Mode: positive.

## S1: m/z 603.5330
91.054 31 C7H7+
93.070 90 C7H9+
95.085 508 C7H11+
97.101 204 C7H13+
105.070 31 C8H9+
107.085 86 C8H11+
109.101 324 C8H13+
111.117 114 C8H15+
119.085 34 C9H11+
121.101 153 C9H13+
123.117 228 C9H15+
133.101 55 C10H13+
135.116 127 C10H15+
137.132 105 C10H17+
147.117 43 C11H15+
149.132 81 C11H17+
151.148 53 C11H19+
153.127 34 C10H17O+
161.132 56 C12H17+
163.148 53 C12H19+
165.163 30 C12H21+
175.147 45 C13H19+
245.226 35 C18H29+
247.241 30 C18H31+
263.236 138 C18H31O+
265.251 79 C18H33O+
267.268 70 C18H35O+
603.533 999 C39H71O4+ (precursor)
What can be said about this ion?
Likely formula C39H72O5 ([M+H-H2O]+, ion C39H71O4+). Class: Glycerolipids. Elutes at 52.2 min.

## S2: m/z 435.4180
95.085 610 C7H11+
97.101 493 C7H13+
98.984 143
109.101 931 C8H13+
111.117 435 C8H15+
113.060 222 C6H9O2+
123.117 874 C9H15+
125.132 154 C9H17+
137.096 161 C9H13O+
137.132 999 C10H17+
141.091 219 C8H13O2+
151.148 473 C11H19+
155.106 173 C9H15O2+
163.148 165 C12H19+
165.127 230 C11H17O+
165.163 338 C12H21+
179.142 211 C12H19O+
179.179 319 C13H23+
183.137 588 C11H19O2+
189.163 146 C14H21+
193.158 143 C13H21O+
193.194 143 C14H25+
197.153 168 C12H21O2+
207.174 215 C14H23O+
221.189 166 C15H25O+
249.221 165 C17H29O+ (loss of C12H26O)
417.408 403 C29H53O+ (loss of H2O)
435.418 400 C29H55O2+ (precursor)
What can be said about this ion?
Composition C29H55O2+; not identified further. Elutes at 53.8 min.

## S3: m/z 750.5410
91.054 77 C7H7+
93.070 85 C7H9+
95.085 99 C7H11+
105.070 71 C8H9+
107.085 76 C8H11+
109.101 54 C8H13+
117.070 44 C9H9+
119.085 101 C9H11+
121.101 84 C9H13+
129.054 43 C6H9O3+
131.085 61 C10H11+
133.101 86 C10H13+
135.116 46 C10H15+
145.101 42 C11H13+
147.116 50 C11H15+
203.179 77 C15H23+
266.284 116 C18H36N+
292.299 68 C20H38N+
361.273 353 C23H37O3+
364.260 192 C18H39NO4P+
387.288 999 C25H39O3+
390.276 132 C20H41NO4P+
What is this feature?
Composition C43H77NO7P+; not identified further. Class: Glycerophospholipids. Elutes at 57.1 min.

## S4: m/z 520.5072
252.268 128 C17H34N+
264.268 999 C18H34N+
282.279 206 C18H36NO+
502.498 51 C34H64NO+ (loss of H2O)
What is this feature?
Cer 18:1;O2/16:0, C34H67NO3, [M+H-H2O]+; ceramide by its class-specific fragments. Double-bond positions are not determined. Elutes at 53.8 min.

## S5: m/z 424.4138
95.085 126 C7H11+
97.101 98 C7H13+
98.060 36 C5H8NO+
99.080 34 C6H11O+
102.091 74 C5H12NO+
109.101 131 C8H13+
111.080 70 C7H11O+
111.117 60 C8H15+
114.090 36 C6H12NO+
123.117 157 C9H15+
137.096 37 C9H13O+
137.132 54 C10H17+
140.143 37 C9H18N+
151.149 37 C11H19+
155.106 179 C9H15O2+
268.299 52 C18H38N+ (loss of C9H16O2)
270.315 134 C18H40N+ (loss of C9H14O2)
282.314 109 C19H40N+ (loss of C8H14O2)
312.325 63 C20H42NO+ (loss of C7H12O)
340.356 171 C22H46NO+ (loss of C5H8O)
351.361 61 C24H47O+ (loss of C3H7NO)
364.387 64
368.112 121
369.086 45
382.368 249 C24H48NO2+ (loss of C3H6)
394.403 34 C26H52NO+ (loss of CH2O)
406.405 341 C27H52NO+ (loss of H2O)
424.414 999 C27H54NO2+ (precursor)
What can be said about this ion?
Composition C27H54NO2+; not identified further. Elutes at 49.6 min.
Candidates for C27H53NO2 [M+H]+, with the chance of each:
  13% CCCCCCCCCCCCCCCCCCNC(=O)CCCCCCCC=O (in silico)
  87% none of these

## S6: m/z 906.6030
95.086 60 C7H11+
136.027 50
146.081 64 C6H12NO3+
149.045 67 C5H9O5+
151.140 64
171.890 49
182.023 59
183.863 57
184.073 999 C5H15NO4P+
239.096 67
259.829 75
283.264 70
299.056 60
309.277 109 C20H37O2+
355.068 138
359.032 92
402.793 63
420.853 68
450.998 46
493.568 68 C35H73+
496.563 64
506.172 59
515.162 59
598.557 69 C40H72NO2+
744.582 58
Best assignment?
phosphatidylcholine; PC 46:12; C54H84NO8P; [M+H]+. Only the total of carbons and double bonds is known. Elutes at 54.2 min.

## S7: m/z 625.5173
91.054 635 C7H7+
93.070 521 C7H9+
95.085 999 C7H11+
97.101 325 C7H13+
105.070 481 C8H9+
107.085 355 C8H11+
109.101 646 C8H13+
111.117 142 C8H15+
117.070 340 C9H9+
119.085 609 C9H11+
121.101 519 C9H13+
123.117 246 C9H15+
129.069 121 C10H9+
131.085 456 C10H11+
133.101 422 C10H13+
135.116 360 C10H15+
145.101 298 C11H13+
147.116 211 C11H15+
149.132 162 C11H17+
159.116 198 C12H15+
161.132 151 C12H17+
171.116 116 C13H15+
201.163 117 C15H21+
203.179 239 C15H23+
265.252 170 C18H33O+
339.289 930 C21H39O3+
393.299 117 C24H41O4+
625.517 781 C41H69O4+ (precursor)
What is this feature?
Likely formula C41H70O5 ([M+H-H2O]+, ion C41H69O4+). Class: Glycerolipids. Elutes at 55.5 min.

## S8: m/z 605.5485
93.070 77 C7H9+
95.085 668 C7H11+
97.101 349 C7H13+
107.085 83 C8H11+
109.101 436 C8H13+
111.117 201 C8H15+
121.101 231 C9H13+
123.117 211 C9H15+
125.132 36 C9H17+
135.116 221 C10H15+
137.132 98 C10H17+
149.132 112 C11H17+
151.148 69 C11H19+
153.127 33 C10H17O+
163.147 41 C12H19+
165.163 53 C12H21+
247.241 108 C18H31+
265.252 238 C18H33O+
267.267 97 C18H35O+
493.249 142
549.310 183
605.548 999 C39H73O4+ (precursor)
Which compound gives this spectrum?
Composition C39H73O4+; not identified further. Class: Glycerolipids. Elutes at 54.1 min.

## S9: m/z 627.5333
91.054 258 C7H7+
93.070 428 C7H9+
95.085 803 C7H11+
97.101 264 C7H13+
105.070 260 C8H9+
107.085 369 C8H11+
109.101 513 C8H13+
111.117 124 C8H15+
117.070 93 C9H9+
119.085 327 C9H11+
121.101 524 C9H13+
123.116 232 C9H15+
131.085 170 C10H11+
133.101 232 C10H13+
135.116 351 C10H15+
137.132 95 C10H17+
145.101 119 C11H13+
147.116 147 C11H15+
149.132 181 C11H17+
159.116 91 C12H15+
161.132 141 C12H17+
163.148 156 C12H19+
173.132 72 C13H17+
247.241 70 C18H31+
265.252 123 C18H33O+
314.341 255
339.289 228 C21H39O3+
627.531 999 C41H71O4+ (precursor)
Identity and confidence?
Likely formula C41H72O5 ([M+H-H2O]+, ion C41H71O4+). Class: Glycerolipids. Elutes at 51.1 min.

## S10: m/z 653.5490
91.054 703 C7H7+
93.070 517 C7H9+
95.085 999 C7H11+
97.101 371 C7H13+
105.070 496 C8H9+
107.085 325 C8H11+
109.101 649 C8H13+
111.117 172 C8H15+
117.070 514 C9H9+
119.085 559 C9H11+
121.101 268 C9H13+
123.117 250 C9H15+
129.070 161 C10H9+
131.085 651 C10H11+
133.101 309 C10H13+
135.116 167 C10H15+
137.132 100 C10H17+
143.085 146 C11H11+
145.101 380 C11H13+
147.116 206 C11H15+
157.101 125 C12H13+
159.116 290 C12H15+
161.132 136 C12H17+
171.116 102 C13H15+
173.132 168 C13H17+
201.163 190 C15H21+
267.267 106 C18H35O+
653.549 855 C43H73O4+ (precursor)
What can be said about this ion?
Composition C43H73O4+; not identified further. Class: Glycerolipids. Elutes at 52.4 min.

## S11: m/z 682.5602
252.268 120 C17H34N+
264.268 999 C18H34N+
282.279 117 C18H36NO+
504.514 50 C34H66NO+ (loss of C6H10O6)
520.508 42 C34H66NO2+ (loss of C6H10O5)
What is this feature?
Likely formula C40H77NO8 ([M+H-H2O]+, ion C40H76NO7+). Class: Sphingolipids. Elutes at 53.8 min.

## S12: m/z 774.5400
184.073 999 C5H15NO4P+
185.076 201
186.077 81
198.088 347 C6H17NO4P+
292.298 41 C20H38N+
385.273 168
390.275 49 C20H41NO4P+
Which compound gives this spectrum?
Composition C45H77NO7P+; not identified further. Class: Glycerophospholipids. Elutes at 56.9 min.

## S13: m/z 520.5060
252.268 140 C17H34N+
253.271 125
264.268 934 C18H34N+
265.271 999
282.278 221 C18H36NO+
283.281 209
Identity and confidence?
Cer 18:1;O2/16:0, C34H67NO3, [M+H-H2O]+; ceramide by its class-specific fragments. Double-bond positions are not determined. Elutes at 56.9 min.

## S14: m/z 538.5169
149.044 999
150.043 63
151.041 256
167.054 256
169.052 81
221.082 61
239.094 79
264.268 544 C18H34N+
281.050 550
282.051 218
282.278 150 C18H36NO+
283.047 457
299.061 769
300.061 461
301.058 973
328.959 69
343.015 123
344.975 150
345.975 76
346.972 325
357.067 62
359.025 77
361.024 168
415.033 93
416.037 99
417.033 815
505.100 59
536.457 63
Annotation?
ceramide; Cer 18:1;O2/16:0; C34H67NO3; [M+H]+. Double-bond positions are not determined. Elutes at 57.1 min.

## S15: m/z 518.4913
250.252 127 C17H32N+
262.252 999 C18H32N+
280.263 202 C18H34NO+
Which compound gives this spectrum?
Composition C34H64NO2+; not identified further. Elutes at 54.7 min.

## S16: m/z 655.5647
91.054 866 C7H7+
93.070 501 C7H9+
95.085 999 C7H11+
97.101 280 C7H13+
99.080 92 C6H11O+
105.070 792 C8H9+
107.085 328 C8H11+
109.101 581 C8H13+
111.117 114 C8H15+
117.070 231 C9H9+
119.085 692 C9H11+
121.101 257 C9H13+
123.117 252 C9H15+
125.096 62 C8H13O+
129.070 76 C10H9+
131.085 307 C10H11+
133.101 515 C10H13+
135.116 162 C10H15+
137.132 82 C10H17+
143.085 76 C11H11+
145.101 181 C11H13+
147.116 248 C11H15+
159.116 69 C12H15+
161.132 119 C12H17+
173.132 63 C13H17+
175.147 73 C13H19+
203.179 172 C15H23+
655.559 110 C43H75O4+ (precursor)
What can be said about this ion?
Likely formula C43H76O5 ([M+H-H2O]+, ion C43H75O4+). Class: Glycerolipids. Elutes at 54.3 min.

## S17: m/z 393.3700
95.085 718 C7H11+
97.101 437 C7H13+
107.085 119 C8H11+
109.101 979 C8H13+
111.117 370 C8H15+
113.060 260 C6H9O2+
121.101 140 C9H13+
123.080 134 C8H11O+
123.117 943 C9H15+
125.132 125 C9H17+
137.096 200 C9H13O+
137.132 999 C10H17+
141.091 146 C8H13O2+
151.111 120 C10H15O+
151.148 423 C11H19+
163.148 117 C12H19+
165.127 230 C11H17O+
165.163 315 C12H21+
179.142 190 C12H19O+
179.179 243 C13H23+
183.137 566 C11H19O2+
193.158 144 C13H21O+
193.194 117 C14H25+
197.153 124 C12H21O2+ (loss of C14H28)
207.174 194 C14H23O+ (loss of C12H26O)
221.189 147 C15H25O+ (loss of C11H24O)
249.220 143 C17H29O+ (loss of C9H20O)
375.361 258 C26H47O+ (loss of H2O)
Identity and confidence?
Best ion formula, uncertain: C26H49O2+. Elutes at 48.0 min.

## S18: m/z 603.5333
93.070 86 C7H9+
95.085 501 C7H11+
97.101 292 C7H13+
107.085 92 C8H11+
109.101 350 C8H13+
111.080 33 C7H11O+
111.117 155 C8H15+
113.096 40 C7H13O+
121.101 309 C9H13+
123.117 142 C9H15+
125.132 29 C9H17+
135.116 282 C10H15+
137.132 59 C10H17+
149.132 154 C11H17+
151.148 62 C11H19+
153.127 37 C10H17O+
163.148 74 C12H19+
165.163 67 C12H21+
177.163 36 C13H21+
191.179 25 C14H23+
247.241 149 C18H31+
265.252 412 C18H33O+
603.532 999 C39H71O4+ (precursor)
Which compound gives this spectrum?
Likely formula C39H72O5 ([M+H-H2O]+, ion C39H71O4+). Class: Glycerolipids. Elutes at 51.2 min.

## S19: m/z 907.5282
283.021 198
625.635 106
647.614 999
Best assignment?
Lipid PI 38:5 (C47H81O13P, [M+Na]+); chains and positions are not fixed. Another ion of the same compound would help confirm this. Elutes at 48.2 min.

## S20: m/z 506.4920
238.252 137 C16H32N+
250.252 999 C17H32N+
264.268 112 C18H34N+
268.263 176 C17H34NO+
Identity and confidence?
Likely formula C33H65NO3 ([M+H-H2O]+, ion C33H64NO2+). Class: Sphingolipids. Elutes at 55.6 min.

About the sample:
Species: Homo sapiens
Acquired on: LTQ Orbitrap Velos
Sample metadata: material: primary lung fibroblasts; treatment: icMERS-CoV infection; method: lipidomics LC-MS/MS, HSST3 column, positive mode; time: 24 h
Data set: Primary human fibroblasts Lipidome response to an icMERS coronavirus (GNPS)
